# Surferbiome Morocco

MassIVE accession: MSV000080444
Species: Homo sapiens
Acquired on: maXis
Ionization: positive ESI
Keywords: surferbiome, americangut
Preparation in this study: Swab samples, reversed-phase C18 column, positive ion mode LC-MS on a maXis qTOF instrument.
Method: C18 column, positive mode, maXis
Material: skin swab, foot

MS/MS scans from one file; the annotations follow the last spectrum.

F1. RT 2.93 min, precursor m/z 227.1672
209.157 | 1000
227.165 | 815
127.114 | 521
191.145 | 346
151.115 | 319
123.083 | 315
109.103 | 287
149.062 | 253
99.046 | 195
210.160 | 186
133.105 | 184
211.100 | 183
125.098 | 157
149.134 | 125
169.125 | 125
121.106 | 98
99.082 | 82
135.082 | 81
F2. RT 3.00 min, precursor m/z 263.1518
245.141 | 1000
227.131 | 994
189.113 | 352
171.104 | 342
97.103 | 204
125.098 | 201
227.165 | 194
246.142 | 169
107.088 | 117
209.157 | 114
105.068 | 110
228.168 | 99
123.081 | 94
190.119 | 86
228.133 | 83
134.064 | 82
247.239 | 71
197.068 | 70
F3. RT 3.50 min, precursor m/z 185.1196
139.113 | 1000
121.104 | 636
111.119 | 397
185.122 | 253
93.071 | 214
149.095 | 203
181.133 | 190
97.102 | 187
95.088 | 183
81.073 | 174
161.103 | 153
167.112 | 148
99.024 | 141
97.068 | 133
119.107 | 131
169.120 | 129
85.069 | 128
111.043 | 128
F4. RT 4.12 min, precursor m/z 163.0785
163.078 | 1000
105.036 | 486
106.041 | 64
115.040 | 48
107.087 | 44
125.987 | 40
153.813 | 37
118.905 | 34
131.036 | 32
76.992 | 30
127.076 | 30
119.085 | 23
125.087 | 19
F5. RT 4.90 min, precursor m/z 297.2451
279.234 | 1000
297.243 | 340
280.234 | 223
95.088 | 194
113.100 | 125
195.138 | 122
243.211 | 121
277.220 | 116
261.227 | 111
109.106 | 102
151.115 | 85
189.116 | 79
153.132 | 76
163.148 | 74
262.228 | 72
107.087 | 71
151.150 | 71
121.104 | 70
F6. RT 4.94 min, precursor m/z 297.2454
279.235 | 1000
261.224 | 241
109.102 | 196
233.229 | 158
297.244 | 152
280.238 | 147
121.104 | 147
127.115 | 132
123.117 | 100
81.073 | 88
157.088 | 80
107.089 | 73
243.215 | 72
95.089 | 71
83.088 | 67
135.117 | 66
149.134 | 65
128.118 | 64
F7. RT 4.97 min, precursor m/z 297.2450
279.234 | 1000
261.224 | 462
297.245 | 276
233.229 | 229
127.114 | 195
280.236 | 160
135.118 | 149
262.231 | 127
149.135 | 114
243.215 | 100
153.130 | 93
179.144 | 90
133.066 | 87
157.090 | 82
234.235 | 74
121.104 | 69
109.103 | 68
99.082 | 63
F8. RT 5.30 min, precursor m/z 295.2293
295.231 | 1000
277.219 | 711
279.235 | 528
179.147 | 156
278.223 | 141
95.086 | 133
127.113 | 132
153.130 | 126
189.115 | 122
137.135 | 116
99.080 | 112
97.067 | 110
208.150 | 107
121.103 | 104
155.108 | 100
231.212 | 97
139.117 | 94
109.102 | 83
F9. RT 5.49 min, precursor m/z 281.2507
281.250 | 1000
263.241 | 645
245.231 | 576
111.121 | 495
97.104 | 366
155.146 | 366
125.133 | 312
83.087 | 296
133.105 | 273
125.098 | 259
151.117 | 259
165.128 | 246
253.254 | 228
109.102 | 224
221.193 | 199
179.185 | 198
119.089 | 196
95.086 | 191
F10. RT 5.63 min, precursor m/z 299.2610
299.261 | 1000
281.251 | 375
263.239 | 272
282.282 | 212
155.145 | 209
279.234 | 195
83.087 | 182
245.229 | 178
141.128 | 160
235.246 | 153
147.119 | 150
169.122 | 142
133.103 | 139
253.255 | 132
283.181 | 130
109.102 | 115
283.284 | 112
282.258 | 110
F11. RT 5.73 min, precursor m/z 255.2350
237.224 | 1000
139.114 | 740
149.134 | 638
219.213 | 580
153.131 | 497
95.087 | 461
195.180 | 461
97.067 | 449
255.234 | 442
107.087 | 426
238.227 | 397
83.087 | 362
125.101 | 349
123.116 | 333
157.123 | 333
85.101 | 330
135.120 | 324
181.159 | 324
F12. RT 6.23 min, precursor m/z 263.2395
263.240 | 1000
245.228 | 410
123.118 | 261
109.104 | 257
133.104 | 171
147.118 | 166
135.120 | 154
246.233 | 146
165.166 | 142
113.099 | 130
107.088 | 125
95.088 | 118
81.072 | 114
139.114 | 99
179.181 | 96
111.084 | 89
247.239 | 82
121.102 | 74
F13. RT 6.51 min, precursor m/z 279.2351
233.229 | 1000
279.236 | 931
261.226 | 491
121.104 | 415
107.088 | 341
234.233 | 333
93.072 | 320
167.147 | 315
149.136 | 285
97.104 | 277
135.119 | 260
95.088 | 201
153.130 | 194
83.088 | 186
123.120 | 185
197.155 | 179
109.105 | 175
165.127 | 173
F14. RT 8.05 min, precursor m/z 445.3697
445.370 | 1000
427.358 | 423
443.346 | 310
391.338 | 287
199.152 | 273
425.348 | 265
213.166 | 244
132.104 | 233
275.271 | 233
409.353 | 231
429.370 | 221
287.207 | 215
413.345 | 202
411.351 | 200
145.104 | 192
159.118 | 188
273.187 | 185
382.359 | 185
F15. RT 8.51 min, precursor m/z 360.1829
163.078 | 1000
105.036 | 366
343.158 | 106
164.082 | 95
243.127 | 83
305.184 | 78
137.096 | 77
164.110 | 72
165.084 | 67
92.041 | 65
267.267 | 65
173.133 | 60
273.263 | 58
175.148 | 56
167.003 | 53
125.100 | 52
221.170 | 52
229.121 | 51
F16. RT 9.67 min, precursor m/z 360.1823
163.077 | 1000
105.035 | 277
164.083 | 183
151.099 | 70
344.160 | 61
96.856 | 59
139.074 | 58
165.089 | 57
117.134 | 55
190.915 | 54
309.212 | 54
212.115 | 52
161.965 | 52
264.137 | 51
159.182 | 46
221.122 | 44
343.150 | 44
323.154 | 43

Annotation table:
F1 (227.1672): Ion C13H23O3+, likely [M+H]+ of C13H22O3; structure open.
Peaks: m/z 227.165 precursor; m/z 209.157 C13H21O2+ (loss of H2O); m/z 191.145 C13H19O+ (loss of 2 H2O); m/z 169.125 C10H17O2+ (loss of C3H6O); m/z 151.115 C10H15O+ (loss of C3H8O2); m/z 149.134 C11H17+ (loss of C2H6O3); m/z 127.114 C8H15O+; m/z 125.098 C8H13O+; m/z 109.103 C8H13+; m/z 99.082 C6H11O+; m/z 99.046 C5H7O2+
F2 (263.1518): Ion C12H23O6+, likely [M+H]+ of C12H22O6; structure open.
Peaks: m/z 245.141 C12H21O5+ (loss of H2O); m/z 227.131 C12H19O4+ (loss of 2 H2O); m/z 189.113 C9H17O4+ (loss of C3H6O2); m/z 171.104 C9H15O3+ (loss of C3H8O3); m/z 125.098 C8H13O+; m/z 123.081 C8H11O+; m/z 97.103 C7H13+
F3 (185.1196): Ion formula C10H17O3+; adduct and structure open.
Peaks: m/z 139.113 C9H15O+ (loss of CH2O2); m/z 121.104 C9H13+ (loss of CH2O2 + H2O); m/z 119.107 C6H15O2+ (loss of C4H2O); m/z 111.119 C8H15+ (loss of C2H2O3); m/z 97.102 C7H13+ (loss of C3H4O3); m/z 93.071 C7H9+ (loss of C3H8O3)
F4 (163.0785): Ion formula C10H11O2+; adduct and structure open.
Chance of each structure for C10H10O2 [M+H]+: 0.17 Allyl benzoate, C=CCOC(=O)c1ccccc1; 0.17 Benzoylacetone, CC(=O)CC(=O)c1ccccc1; 0.06 cyclopropyl benzoate, O=C(OC1CC1)c1ccccc1; 0.03 2-(oxiran-2-yl)-1-phenylethanone, O=C(CC1CO1)c1ccccc1; 0.57 not listed
Peaks: m/z 163.078 precursor; m/z 119.085 C9H11+ (loss of CO2); m/z 107.087 C8H11+ (loss of C2O2); m/z 105.036 C7H5O+ (loss of C3H6O)
F5 (297.2451): Ion formula C18H33O3+; adduct and structure open.
Peaks: m/z 297.243 precursor; m/z 279.234 C18H31O2+ (loss of H2O); m/z 243.211 C18H27+ (loss of 3 H2O); m/z 195.138 C12H19O2+; m/z 163.148 C12H19+; m/z 151.150 C11H19+; m/z 107.087 C8H11+; m/z 95.088 C7H11+
F6 (297.2454): Ion formula C18H33O3+; adduct and structure open.
Peaks: m/z 297.244 precursor; m/z 279.235 C18H31O2+ (loss of H2O); m/z 261.224 C18H29O+ (loss of 2 H2O); m/z 243.215 C18H27+ (loss of 3 H2O); m/z 233.229 C17H29+ (loss of CH2O2 + H2O); m/z 157.088 C8H13O3+; m/z 149.134 C11H17+; m/z 135.117 C10H15+; m/z 123.117 C9H15+; m/z 121.104 C9H13+; m/z 109.102 C8H13+
F7 (297.2450): Ion formula C18H33O3+; adduct and structure open.
Peaks: m/z 297.245 precursor; m/z 279.234 C18H31O2+ (loss of H2O); m/z 261.224 C18H29O+ (loss of 2 H2O); m/z 243.215 C18H27+ (loss of 3 H2O); m/z 233.229 C17H29+ (loss of CH2O2 + H2O); m/z 179.144 C12H19O+; m/z 153.130 C10H17O+; m/z 149.135 C11H17+; m/z 135.118 C10H15+; m/z 133.066 C9H9O+; m/z 127.114 C8H15O+; m/z 121.104 C9H13+; m/z 109.103 C8H13+; m/z 99.082 C6H11O+
F8 (295.2293): Ion formula C18H31O3+; adduct and structure open.
Peaks: m/z 295.231 precursor; m/z 277.219 C18H29O2+ (loss of H2O); m/z 231.212 C17H27+ (loss of CH2O2 + H2O); m/z 155.108 C9H15O2+; m/z 153.130 C10H17O+; m/z 137.135 C10H17+; m/z 127.113 C8H15O+; m/z 121.103 C9H13+; m/z 109.102 C8H13+; m/z 99.080 C6H11O+; m/z 95.086 C7H11+
F9 (281.2507): Ion formula C18H33O2+; adduct and structure open.
Peaks: m/z 281.250 precursor; m/z 263.241 C18H31O+ (loss of H2O); m/z 253.254 C17H33O+ (loss of CO); m/z 245.231 C18H29+ (loss of 2 H2O); m/z 221.193 C15H25O+ (loss of C3H8O); m/z 165.128 C11H17O+; m/z 155.146 C10H19O+; m/z 125.133 C9H17+; m/z 125.098 C8H13O+; m/z 109.102 C8H13+; m/z 95.086 C7H11+; m/z 83.087 C6H11+
F10 (299.2610): Ion C18H35O3+, likely [M+H]+ of C18H34O3; structure open.
Chance of each structure for C18H34O3 [M+H]+: 0.16 FA 18:1+1O, CCCCCCCCC1OC1CCCCCCCC(=O)O; 0.11 9-Oxooctadecanoic acid, CCCCCCCCCC(=O)CCCCCCCC(=O)O; 0.04 10-Oxooctadecanoic acid, CCCCCCCCC(=O)CCCCCCCCC(=O)O; 0.69 not listed
Peaks: m/z 299.261 precursor; m/z 281.251 C18H33O2+ (loss of H2O); m/z 263.239 C18H31O+ (loss of 2 H2O); m/z 253.255 C17H33O+ (loss of CH2O2); m/z 245.229 C18H29+ (loss of 3 H2O); m/z 235.246 C17H31+ (loss of CH2O2 + H2O); m/z 169.122 C10H17O2+; m/z 155.145 C10H19O+; m/z 147.119 C11H15+; m/z 141.128 C9H17O+; m/z 133.103 C10H13+; m/z 109.102 C8H13+; m/z 83.087 C6H11+
F11 (255.2350): Ion formula C16H31O2+; adduct and structure open.
Peaks: m/z 255.234 precursor; m/z 237.224 C16H29O+ (loss of H2O); m/z 219.213 C16H27+ (loss of 2 H2O); m/z 181.159 C12H21O+ (loss of C4H10O); m/z 157.123 C9H17O2+ (loss of C7H14); m/z 139.114 C9H15O+; m/z 135.120 C10H15+; m/z 107.087 C8H11+; m/z 95.087 C7H11+; m/z 85.101 C6H13+; m/z 83.087 C6H11+
F12 (263.2395): Ion formula C18H31O+; adduct and structure open.
Peaks: m/z 263.240 precursor; m/z 245.228 C18H29+ (loss of H2O); m/z 179.181 C13H23+ (loss of C5H8O); m/z 165.166 C12H21+ (loss of C6H10O); m/z 147.118 C11H15+; m/z 139.114 C9H15O+; m/z 133.104 C10H13+; m/z 123.118 C9H15+; m/z 121.102 C9H13+; m/z 109.104 C8H13+; m/z 107.088 C8H11+; m/z 95.088 C7H11+; m/z 81.072 C6H9+
F13 (279.2351): Ion formula C18H31O2+; adduct and structure open.
Peaks: m/z 279.236 precursor; m/z 261.226 C18H29O+ (loss of H2O); m/z 233.229 C17H29+ (loss of CH2O2); m/z 197.155 C12H21O2+ (loss of C6H10); m/z 153.130 C10H17O+; m/z 135.119 C10H15+; m/z 121.104 C9H13+; m/z 107.088 C8H11+; m/z 95.088 C7H11+; m/z 93.072 C7H9+; m/z 83.088 C6H11+
F14 (445.3697): Ion formula C29H49O3+; adduct and structure open.
Chance of each structure for C29H48O3 [M+H]+: 0.07 23-methylergosta-7, 22-diene-3beta, 5alpha, 6beta-triol, CC(=CC(C)C1CCC2C3=CC(O)C4(O)CC(O)CCC4(C)C3CCC21C)C(C)C(C)C; 0.04 24-ethylcholesta-7,22E-diene-3beta,5alpha,6beta-triol, CCC(C=CC(C)C1CCC2C3=CC(O)C4(O)CC(O)CCC4(C)C3CCC21C)C(C)C; 0.89 not listed
Peaks: m/z 445.370 precursor; m/z 427.358 C29H47O2+ (loss of H2O); m/z 413.345 C28H45O2+ (loss of CH4O); m/z 409.353 C29H45O+ (loss of 2 H2O); m/z 391.338 C29H43+ (loss of 3 H2O); m/z 273.187 C18H25O2+; m/z 213.166 C16H21+; m/z 199.152 C15H19+; m/z 159.118 C12H15+; m/z 145.104 C11H13+
F15 (360.1829): Ion formula C20H26NO5+; adduct and structure open.
Peaks: m/z 343.158 C20H23O5+ (loss of NH3); m/z 173.133 C13H17+; m/z 164.110 C10H14NO+; m/z 163.078 C10H11O2+; m/z 137.096 C9H13O+; m/z 105.036 C7H5O+
F16 (360.1823): Ion formula C20H26NO5+; adduct and structure open.
Peaks: m/z 163.077 C10H11O2+; m/z 151.099 C6H15O4+; m/z 105.035 C7H5O+
